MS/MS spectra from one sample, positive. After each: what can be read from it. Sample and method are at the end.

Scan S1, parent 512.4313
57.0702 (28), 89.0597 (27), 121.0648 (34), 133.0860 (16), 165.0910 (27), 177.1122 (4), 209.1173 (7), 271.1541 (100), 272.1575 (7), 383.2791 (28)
Likely formula C30H54O5 ([M+NH4]+, ion C30H58NO5+). (p = 0.96). Eluted at 9.1 min.
Fragment ions: 57.0702: C4H9+; 121.0648: C8H9O+; 165.0910: C10H13O2+; 209.1173: C12H17O3+; 271.1541: C14H23O5+; 383.2791: C22H39O5+ (loss of C8H19N)

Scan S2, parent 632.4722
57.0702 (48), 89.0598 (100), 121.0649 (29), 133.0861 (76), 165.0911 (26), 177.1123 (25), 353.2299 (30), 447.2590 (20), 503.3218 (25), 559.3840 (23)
Ion formula C34H66NO9+; adduct and structure open. (p = 1.00). Eluted at 7.9 min.
Fragment ions: 57.0702: C4H9+; 121.0649: C8H9O+; 165.0911: C10H13O2+; 447.2590: C22H39O9+ (loss of C12H27N); 503.3218: C26H47O9+ (loss of C8H19N); 559.3840: C30H55O9+ (loss of C4H11N)

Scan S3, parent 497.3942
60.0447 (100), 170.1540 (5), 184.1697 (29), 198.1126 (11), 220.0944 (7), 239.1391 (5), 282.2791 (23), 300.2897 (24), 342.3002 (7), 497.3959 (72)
Best formula C28H52N2O5 as [M+H]+; not identified further. Eluted at 7.3 min.
Fragment ions: 60.0447: C2H6NO+; 170.1540: C10H20NO+; 184.1697: C11H22NO+; 198.1126: C10H16NO3+; 239.1391: C12H19N2O3+; 282.2791: C18H36NO+; 300.2897: C18H38NO2+ (loss of C10H15NO3); 342.3002: C20H40NO3+ (loss of C8H13NO2); 497.3959: C28H53N2O5+ precursor

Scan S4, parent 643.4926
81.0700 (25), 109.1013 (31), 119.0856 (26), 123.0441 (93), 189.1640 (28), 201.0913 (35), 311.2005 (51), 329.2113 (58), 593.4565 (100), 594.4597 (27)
Likely formula C40H66O6 ([M+H]+, ion C40H67O6+). (p = 0.87). Eluted at 10.1 min.
Fragment ions: 81.0700: C6H9+; 109.1013: C8H13+; 119.0856: C9H11+; 123.0441: C7H7O2+; 189.1640: C14H21+; 201.0913: C13H13O2+; 311.2005: C21H27O2+; 329.2113: C21H29O3+; 593.4565: C39H61O4+ (loss of CH6O2)

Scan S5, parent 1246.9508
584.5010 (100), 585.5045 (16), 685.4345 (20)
Unknown. Eluted at 11.3 min.

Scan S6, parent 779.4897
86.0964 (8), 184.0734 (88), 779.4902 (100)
Unassigned. Eluted at 7.9 min.

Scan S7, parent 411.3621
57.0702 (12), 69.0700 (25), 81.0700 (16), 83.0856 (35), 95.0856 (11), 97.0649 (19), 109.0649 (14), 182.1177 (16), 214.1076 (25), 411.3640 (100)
Ion formula C29H47O+; adduct and structure open. This ion alone may not settle the call. (p = 0.93). Eluted at 10.5 min.
Fragment ions: 57.0702: C4H9+; 69.0700: C5H9+; 81.0700: C6H9+; 83.0856: C6H11+; 95.0856: C7H11+; 97.0649: C6H9O+; 109.0649: C7H9O+; 411.3640: C29H47O+ precursor

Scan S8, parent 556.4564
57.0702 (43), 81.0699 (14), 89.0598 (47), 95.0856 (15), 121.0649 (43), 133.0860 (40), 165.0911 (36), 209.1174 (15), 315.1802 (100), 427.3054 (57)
Likely formula C32H58O6 ([M+NH4]+, ion C32H62NO6+). (p = 0.99). Eluted at 9.2 min.
Fragment ions: 57.0702: C4H9+; 81.0699: C6H9+; 95.0856: C7H11+; 121.0649: C8H9O+; 165.0911: C10H13O2+; 209.1174: C12H17O3+; 315.1802: C16H27O6+; 427.3054: C24H43O6+ (loss of C8H19N)
Chance of each structure for C32H58O6 [M+NH4]+: CCCCCCCCOCCOCCOCCOCCOCCOc1ccc(C(C)(C)CC(C)(C)C)cc1 (in silico) 0.08; CCCCC(CC)COCCOCCOCCOCCOCCOc1ccc(C(C)(C)CC(C)(C)C)cc1 (in silico) 0.03; not listed 0.89

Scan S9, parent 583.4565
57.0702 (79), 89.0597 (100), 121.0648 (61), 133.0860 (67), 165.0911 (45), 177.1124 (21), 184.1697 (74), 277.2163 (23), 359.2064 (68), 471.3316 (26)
Ion formula C34H63O7+; adduct and structure open. This ion alone may not settle the call. (p = 0.92). Eluted at 8.9 min.
Fragment ions: 57.0702: C4H9+; 121.0648: C8H9O+; 165.0911: C10H13O2+; 277.2163: C18H29O2+; 359.2064: C18H31O7+; 471.3316: C26H47O7+ (loss of C8H16)

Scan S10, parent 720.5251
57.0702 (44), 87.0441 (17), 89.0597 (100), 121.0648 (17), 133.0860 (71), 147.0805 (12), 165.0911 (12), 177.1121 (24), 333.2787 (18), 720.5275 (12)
Ion formula C38H74NO11+; adduct and structure open. Likely class: Benzene and substituted derivatives. (p = 0.94). Eluted at 7.8 min.
Fragment ions: 57.0702: C4H9+; 87.0441: C4H7O2+; 121.0648: C8H9O+; 147.0805: C10H11O+; 165.0911: C10H13O2+; 333.2787: C22H37O2+; 720.5275: C38H74NO11+ precursor

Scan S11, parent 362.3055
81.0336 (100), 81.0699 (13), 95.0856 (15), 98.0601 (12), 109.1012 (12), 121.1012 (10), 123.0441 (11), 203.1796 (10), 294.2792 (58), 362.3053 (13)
Ion formula C23H40NO2+; adduct and structure open. (p = 1.00). Eluted at 8.6 min.
Fragment ions: 81.0336: C5H5O+; 81.0699: C6H9+; 95.0856: C7H11+; 98.0601: C5H8NO+; 109.1012: C8H13+; 123.0441: C7H7O2+; 203.1796: C15H23+ (loss of C8H17NO2); 294.2792: C19H36NO+ (loss of C4H4O); 362.3053: C23H40NO2+ precursor

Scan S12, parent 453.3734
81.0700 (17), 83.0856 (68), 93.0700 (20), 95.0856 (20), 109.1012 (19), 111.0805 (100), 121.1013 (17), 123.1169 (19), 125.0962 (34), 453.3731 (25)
Likely formula C31H48O2 ([M+H]+, ion C31H49O2+). (p = 0.81). Eluted at 7.9 min.
Fragment ions: 81.0700: C6H9+; 83.0856: C6H11+; 93.0700: C7H9+; 95.0856: C7H11+; 109.1012: C8H13+; 111.0805: C7H11O+; 123.1169: C9H15+; 125.0962: C8H13O+; 453.3731: C31H49O2+ precursor
Chance of each structure for C31H48O2 [M+H]+: C=C(CC(=O)C(C)C1CCC2(C)C3=C(CCC12C)C1(C)CCC(=O)C(C)(C)C1CC3)C(C)C (in silico) 0.13; not listed 0.87

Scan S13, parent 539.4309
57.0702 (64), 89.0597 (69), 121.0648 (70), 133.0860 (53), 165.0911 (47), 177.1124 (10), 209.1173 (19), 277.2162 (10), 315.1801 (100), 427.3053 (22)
Likely formula C32H58O6 ([M+H]+, ion C32H59O6+). Likely class: Benzene and substituted derivatives. (p = 0.98). Eluted at 8.9 min.
Fragment ions: 57.0702: C4H9+; 121.0648: C8H9O+; 165.0911: C10H13O2+; 209.1173: C12H17O3+; 277.2162: C18H29O2+; 315.1801: C16H27O6+; 427.3053: C24H43O6+ (loss of C8H16)

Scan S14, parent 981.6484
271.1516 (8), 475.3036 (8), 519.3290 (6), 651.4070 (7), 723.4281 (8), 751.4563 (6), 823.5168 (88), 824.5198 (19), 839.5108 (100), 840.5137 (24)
No confident match or formula. Eluted at 9.9 min.

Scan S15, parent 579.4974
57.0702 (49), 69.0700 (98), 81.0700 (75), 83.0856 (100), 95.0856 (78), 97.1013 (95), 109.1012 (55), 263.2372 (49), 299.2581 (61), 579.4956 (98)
Ion formula C36H67O5+; adduct and structure open. This ion alone may not settle the call. (p = 0.96). Eluted at 7.4 min.
Fragment ions: 57.0702: C4H9+; 69.0700: C5H9+; 81.0700: C6H9+; 83.0856: C6H11+; 95.0856: C7H11+; 97.1013: C7H13+; 109.1012: C8H13+; 263.2372: C18H31O+; 299.2581: C18H35O3+; 579.4956: C36H67O5+ precursor

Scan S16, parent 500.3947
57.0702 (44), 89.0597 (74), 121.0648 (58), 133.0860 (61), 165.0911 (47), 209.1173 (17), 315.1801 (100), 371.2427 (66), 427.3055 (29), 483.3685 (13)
Ion formula C28H54NO6+; adduct and structure open. Likely class: Benzene and substituted derivatives. (p = 1.00). Eluted at 7.9 min.
Fragment ions: 57.0702: C4H9+; 121.0648: C8H9O+; 165.0911: C10H13O2+; 209.1173: C12H17O3+; 315.1801: C16H27O6+ (loss of C12H27N); 371.2427: C20H35O6+ (loss of C8H19N); 427.3055: C24H43O6+ (loss of C4H11N); 483.3685: C28H51O6+ (loss of NH3)

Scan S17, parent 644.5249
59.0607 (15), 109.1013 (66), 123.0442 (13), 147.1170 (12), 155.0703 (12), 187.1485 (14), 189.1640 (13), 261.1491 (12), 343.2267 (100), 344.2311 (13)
Likely formula C40H66O5 ([M+NH4]+, ion C40H70NO5+). Likely class: Prenol lipids. (p = 0.98). Eluted at 10.7 min.
Fragment ions: 109.1013: C8H13+; 123.0442: C7H7O2+; 147.1170: C11H15+; 155.0703: C8H11O3+; 187.1485: C14H19+; 189.1640: C14H21+; 261.1491: C16H21O3+; 343.2267: C22H31O3+

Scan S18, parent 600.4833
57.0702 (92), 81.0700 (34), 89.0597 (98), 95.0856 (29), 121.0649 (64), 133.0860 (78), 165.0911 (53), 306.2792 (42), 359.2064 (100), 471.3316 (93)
Ion formula C34H66NO7+; adduct and structure open. (p = 0.96). Eluted at 9.1 min.
Fragment ions: 57.0702: C4H9+; 81.0700: C6H9+; 95.0856: C7H11+; 121.0649: C8H9O+; 165.0911: C10H13O2+; 306.2792: C20H36NO+; 359.2064: C18H31O7+; 471.3316: C26H47O7+ (loss of C8H19N)

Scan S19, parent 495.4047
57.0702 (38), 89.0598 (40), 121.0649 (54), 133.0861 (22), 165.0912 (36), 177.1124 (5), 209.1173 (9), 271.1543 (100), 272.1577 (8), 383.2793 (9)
Likely formula C30H54O5 ([M+H]+, ion C30H55O5+). (p = 0.91). Eluted at 9.0 min.
Fragment ions: 57.0702: C4H9+; 121.0649: C8H9O+; 165.0912: C10H13O2+; 209.1173: C12H17O3+; 271.1543: C14H23O5+; 383.2793: C22H39O5+ (loss of C8H16)

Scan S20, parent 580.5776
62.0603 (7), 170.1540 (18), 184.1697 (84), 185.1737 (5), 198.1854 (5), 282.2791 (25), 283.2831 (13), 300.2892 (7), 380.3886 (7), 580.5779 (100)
Likely formula C36H73N3O2 ([M+H]+, ion C36H74N3O2+). (p = 0.82). Eluted at 12.0 min.
Fragment ions: 62.0603: C2H8NO+; 170.1540: C10H20NO+; 184.1697: C11H22NO+; 198.1854: C12H24NO+; 282.2791: C18H36NO+; 300.2892: C18H38NO2+; 380.3886: C25H50NO+; 580.5779: C36H74N3O2+ precursor

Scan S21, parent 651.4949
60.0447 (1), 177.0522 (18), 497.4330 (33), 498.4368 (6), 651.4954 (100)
Ion formula C40H68NaO5+; adduct and structure open. This ion alone may not settle the call. (p = 0.91). Eluted at 11.8 min.
Fragment ions: 177.0522: C8H10NaO3+; 497.4330: C32H58NaO2+ (loss of C8H10O3); 651.4954: C40H68NaO5+ precursor

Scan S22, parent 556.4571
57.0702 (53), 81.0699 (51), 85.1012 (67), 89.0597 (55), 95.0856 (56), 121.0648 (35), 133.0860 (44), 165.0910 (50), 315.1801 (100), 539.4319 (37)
Likely formula C32H58O6 ([M+NH4]+, ion C32H62NO6+). (p = 0.92). Eluted at 8.8 min.
Fragment ions: 57.0702: C4H9+; 81.0699: C6H9+; 85.1012: C6H13+; 95.0856: C7H11+; 121.0648: C8H9O+; 165.0910: C10H13O2+; 315.1801: C16H27O6+; 539.4319: C32H59O6+ (loss of NH3)
Chance of each structure for C32H58O6 [M+NH4]+: CCCCCCCCOCCOCCOCCOCCOCCOc1ccc(C(C)(C)CC(C)(C)C)cc1 (in silico) 0.08; CCCCC(CC)COCCOCCOCCOCCOCCOc1ccc(C(C)(C)CC(C)(C)C)cc1 (in silico) 0.03; not listed 0.89

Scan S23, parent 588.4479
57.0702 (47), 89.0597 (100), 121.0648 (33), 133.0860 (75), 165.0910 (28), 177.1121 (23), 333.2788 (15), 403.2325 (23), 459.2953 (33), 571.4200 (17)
Likely formula C32H58O8 ([M+NH4]+, ion C32H62NO8+). Likely class: Benzene and substituted derivatives. (p = 0.98). Eluted at 7.9 min.
Fragment ions: 57.0702: C4H9+; 121.0648: C8H9O+; 165.0910: C10H13O2+; 403.2325: C20H35O8+ (loss of C12H27N); 459.2953: C24H43O8+ (loss of C8H19N); 571.4200: C32H59O8+ (loss of NH3)

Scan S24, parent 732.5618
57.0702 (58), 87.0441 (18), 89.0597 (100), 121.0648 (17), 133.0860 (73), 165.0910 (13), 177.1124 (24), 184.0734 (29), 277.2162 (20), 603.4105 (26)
Ion formula C40H78NO10+; adduct and structure open. Likely class: Benzene and substituted derivatives. (p = 0.97). Eluted at 8.8 min.
Fragment ions: 57.0702: C4H9+; 87.0441: C4H7O2+; 121.0648: C8H9O+; 165.0910: C10H13O2+; 184.0734: C9H12O4+•; 277.2162: C18H29O2+; 603.4105: C32H59O10+ (loss of C8H19N)

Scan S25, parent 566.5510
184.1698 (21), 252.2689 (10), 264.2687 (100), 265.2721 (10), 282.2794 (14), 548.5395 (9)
Cer 18:1;O2/18:0, C36H71NO3, [M+H]+; ceramide by its class-specific fragments. Double-bond positions are not determined. Eluted at 11.6 min.
Fragment ions: 184.1698: C11H22NO+; 252.2689: C17H34N+; 264.2687: C18H34N+; 282.2794: C18H36NO+; 548.5395: C36H70NO2+ (loss of H2O)

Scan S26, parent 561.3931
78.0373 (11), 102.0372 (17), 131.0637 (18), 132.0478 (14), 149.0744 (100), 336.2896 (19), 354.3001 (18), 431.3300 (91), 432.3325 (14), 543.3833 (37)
Likely formula C29H56N2O6S ([M+H]+, ion C29H57N2O6S+). This ion alone may not settle the call. (p = 0.92). Eluted at 7.8 min.
Fragment ions: 78.0373: C2H8NS+; 102.0372: C4H8NS+; 131.0637: C5H11N2S+; 132.0478: C5H10NOS+; 149.0744: C5H13N2OS+; 336.2896: C21H38NO2+; 354.3001: C21H40NO3+; 431.3300: C23H47N2O3S+ (loss of C6H10O3); 543.3833: C29H55N2O5S+ (loss of H2O)

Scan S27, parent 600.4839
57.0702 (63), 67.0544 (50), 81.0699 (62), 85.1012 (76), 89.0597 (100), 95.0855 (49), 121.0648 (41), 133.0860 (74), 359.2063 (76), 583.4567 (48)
Ion formula C34H66NO7+; adduct and structure open. (p = 0.96). Eluted at 8.8 min.
Fragment ions: 57.0702: C4H9+; 67.0544: C5H7+; 81.0699: C6H9+; 85.1012: C6H13+; 95.0855: C7H11+; 121.0648: C8H9O+; 359.2063: C18H31O7+; 583.4567: C34H63O7+ (loss of NH3)

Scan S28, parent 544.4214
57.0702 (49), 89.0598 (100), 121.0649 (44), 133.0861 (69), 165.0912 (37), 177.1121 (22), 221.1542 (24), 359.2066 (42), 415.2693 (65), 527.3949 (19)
Ion formula C30H58NO7+; adduct and structure open. Likely class: Benzene and substituted derivatives. (p = 1.00). Eluted at 7.9 min.
Fragment ions: 57.0702: C4H9+; 121.0649: C8H9O+; 165.0912: C10H13O2+; 221.1542: C14H21O2+; 359.2066: C18H31O7+ (loss of C12H27N); 415.2693: C22H39O7+ (loss of C8H19N); 527.3949: C30H55O7+ (loss of NH3)

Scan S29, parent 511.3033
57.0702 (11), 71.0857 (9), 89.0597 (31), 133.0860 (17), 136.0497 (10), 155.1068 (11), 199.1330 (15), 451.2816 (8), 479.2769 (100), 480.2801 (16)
Likely formula C29H44O6 ([M+Na]+, ion C29H44NaO6+). (p = 0.97). Eluted at 8.5 min.
Fragment ions: 57.0702: C4H9+; 71.0857: C5H11+; 155.1068: C9H15O2+; 199.1330: C11H19O3+; 451.2816: C27H40NaO4+ (loss of C2H4O2); 479.2769: C28H40NaO5+ (loss of CH4O)

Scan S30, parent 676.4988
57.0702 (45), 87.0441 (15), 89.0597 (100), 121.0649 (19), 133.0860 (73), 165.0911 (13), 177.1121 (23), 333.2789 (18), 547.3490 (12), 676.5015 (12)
Ion formula C36H70NO10+; adduct and structure open. Likely class: Phenol ethers. (p = 0.96). Eluted at 7.8 min.
Fragment ions: 57.0702: C4H9+; 87.0441: C4H7O2+; 121.0649: C8H9O+; 165.0911: C10H13O2+; 333.2789: C22H37O2+; 547.3490: C28H51O10+ (loss of C8H19N); 676.5015: C36H70NO10+ precursor

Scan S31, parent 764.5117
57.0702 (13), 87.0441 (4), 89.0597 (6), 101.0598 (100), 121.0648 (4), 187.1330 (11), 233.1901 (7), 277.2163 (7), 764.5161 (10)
Likely formula C39H70O13 ([M+NH4]+, ion C39H74NO13+). (p = 0.95). Eluted at 7.4 min.
Fragment ions: 57.0702: C4H9+; 87.0441: C4H7O2+; 89.0597: C4H9O2+; 101.0598: C5H9O2+; 121.0648: C8H9O+; 187.1330: C10H19O3+; 233.1901: C16H25O+; 277.2163: C18H29O2+; 764.5161: C39H74NO13+ precursor
Chance of each structure for C39H70O13 [M+NH4]+: CCCCCCCCc1ccc(OCCOCCOCCOCCOCCOCCOCCOCCOCCOCCOCCOC(=O)CC)cc1 (in silico) 0.08; CCCCCCCCc1ccc(OCCOCCOCCOCCOCCOCCOCCOCCOCCOCCOCCC(=O)OCC)cc1 0.08; CCC(=O)OCCOCCOCCOCCOCCOCCOCCOCCOCCOCCOCCOc1ccc(C(C)(C)CC(C)(C)C)cc1 (in silico) 0.05; not listed 0.79

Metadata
Sample origin: Alternaria
Mass spectrometer: Q Exactive
Method: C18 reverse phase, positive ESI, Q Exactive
Time: 3 weeks
Extract: ethyl acetate
Material: fungal culture extract
Title: Chemical and Genetic Fungal Diversity
Accession: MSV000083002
